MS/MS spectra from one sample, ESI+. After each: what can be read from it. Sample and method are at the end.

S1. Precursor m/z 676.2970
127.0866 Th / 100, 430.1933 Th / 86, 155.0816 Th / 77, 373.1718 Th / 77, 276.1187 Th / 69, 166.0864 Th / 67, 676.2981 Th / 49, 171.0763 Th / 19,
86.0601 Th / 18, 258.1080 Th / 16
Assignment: Likely formula C27H45N7O11S ([M+H]+, ion C27H46N7O11S+). Class: Polypeptides. Estimated probability 0.94. RT = 47 s.
Annotated peaks: 676.2981: precursor; 430.1933: C17H28N5O8+; 276.1187: C10H18N3O6+; 258.1080: C10H16N3O5+; 171.0763: C7H11N2O3+; 86.0601: C4H8NO+

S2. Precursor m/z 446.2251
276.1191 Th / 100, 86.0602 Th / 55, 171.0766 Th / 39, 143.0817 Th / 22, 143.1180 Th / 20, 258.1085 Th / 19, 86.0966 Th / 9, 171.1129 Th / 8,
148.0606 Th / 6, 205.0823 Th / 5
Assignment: Likely formula C18H31N5O8 ([M+H]+, ion C18H32N5O8+). Estimated probability 0.99. RT = 50 s.
Annotated peaks: 276.1191: C10H18N3O6+ loss of C8H14N2O2; 258.1085: C10H16N3O5+ loss of C8H16N2O3; 205.0823: C7H13N2O5+; 171.1129: C8H15N2O2+; 171.0766: C7H11N2O3+; 148.0606: C5H10NO4+; 143.1180: C7H15N2O+; 143.0817: C6H11N2O2+; 86.0966: C5H12N+; 86.0602: C4H8NO+
Ranked candidates for C18H31N5O8 [M+H]+: CC(C)CC(NC(=O)CN)C(=O)N1CC(O)CC1C(=O)NCC(=O)NC(CO)C(=O)O (in silico), p=0.07; CCC(C)C(NC(=O)CN)C(=O)N1CC(O)CC1C(=O)NCC(=O)NC(CO)C(=O)O (in silico), p=0.04; something else, p=0.89

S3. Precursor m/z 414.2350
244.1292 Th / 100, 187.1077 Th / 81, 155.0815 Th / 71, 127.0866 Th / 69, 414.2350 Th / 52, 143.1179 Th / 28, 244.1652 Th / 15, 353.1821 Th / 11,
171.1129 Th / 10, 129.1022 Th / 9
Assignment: The ion is C18H32N5O6+. Class: Polypeptides. Estimated probability 0.97. RT = 48 s.
Annotated peaks: 414.2350: precursor; 353.1821: C16H25N4O5+ loss of C2H7NO; 244.1652: C11H22N3O3+ loss of C7H10N2O3; 244.1292: C10H18N3O4+ loss of C8H14N2O2; 187.1077: C8H15N2O3+; 171.1129: C8H15N2O2+; 143.1179: C7H15N2O+; 129.1022: C6H13N2O+

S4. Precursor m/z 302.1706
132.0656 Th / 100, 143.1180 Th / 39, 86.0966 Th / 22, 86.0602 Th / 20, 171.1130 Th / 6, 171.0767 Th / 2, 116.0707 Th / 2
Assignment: Likely formula C13H23N3O5 ([M+H]+, ion C13H24N3O5+). Class: Carboxylic acids and derivatives. Estimated probability 1.00. RT = 49 s.
Annotated peaks: 171.1130: C8H15N2O2+ loss of C5H9NO3; 143.1180: C7H15N2O+ loss of C6H9NO4; 132.0656: C5H10NO3+ loss of C8H14N2O2; 86.0966: C5H12N+; 86.0602: C4H8NO+
Ranked candidates for C13H23N3O5 [M+H]+: CC(C)CC(NC(=O)CN)C(=O)N1CC(O)CC1C(=O)O, p=0.27; CCC(C)C(NC(=O)CN)C(=O)N1CC(O)CC1C(=O)O (in silico), p=0.06; something else, p=0.67

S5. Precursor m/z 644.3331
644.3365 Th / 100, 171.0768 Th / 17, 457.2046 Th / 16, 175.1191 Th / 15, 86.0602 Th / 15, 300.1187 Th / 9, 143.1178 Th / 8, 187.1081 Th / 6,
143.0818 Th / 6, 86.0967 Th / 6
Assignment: Likely formula C26H45N9O10 ([M+H]+, ion C26H46N9O10+). Estimated probability 0.99. RT = 46 s.
Annotated peaks: 644.3365: precursor; 457.2046: C18H29N6O8+ loss of C8H17N3O2; 300.1187: C12H18N3O6+; 187.1081: C8H15N2O3+; 175.1191: C6H15N4O2+; 171.0768: C7H11N2O3+; 143.1178: C7H15N2O+; 143.0818: C6H11N2O2+; 86.0967: C5H12N+; 86.0602: C4H8NO+
Ranked candidates for C26H45N9O10 [M+H]+: CC(C)CC(NC(=O)CN)C(=O)N1CC(O)CC1C(=O)NCC(=O)NC(CCC(=O)O)C(=O)NC(CCCN=C(N)N)C(=O)O, p=0.11; CCC(C)C(NC(=O)CN)C(=O)N1CC(O)CC1C(=O)NCC(=O)NC(CCC(=O)O)C(=O)NC(CCCNC(=N)N)C(=O)O (in silico), p=0.03; something else, p=0.86

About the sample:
Source: Bacillus
Instrument: Q Exactive
Study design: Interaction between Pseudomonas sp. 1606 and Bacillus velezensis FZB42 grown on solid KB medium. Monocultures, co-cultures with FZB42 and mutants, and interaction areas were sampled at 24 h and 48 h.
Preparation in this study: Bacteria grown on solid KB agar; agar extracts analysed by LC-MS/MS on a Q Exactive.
Time: 48 h
Dataset: Pseud Bac interaction
MassIVE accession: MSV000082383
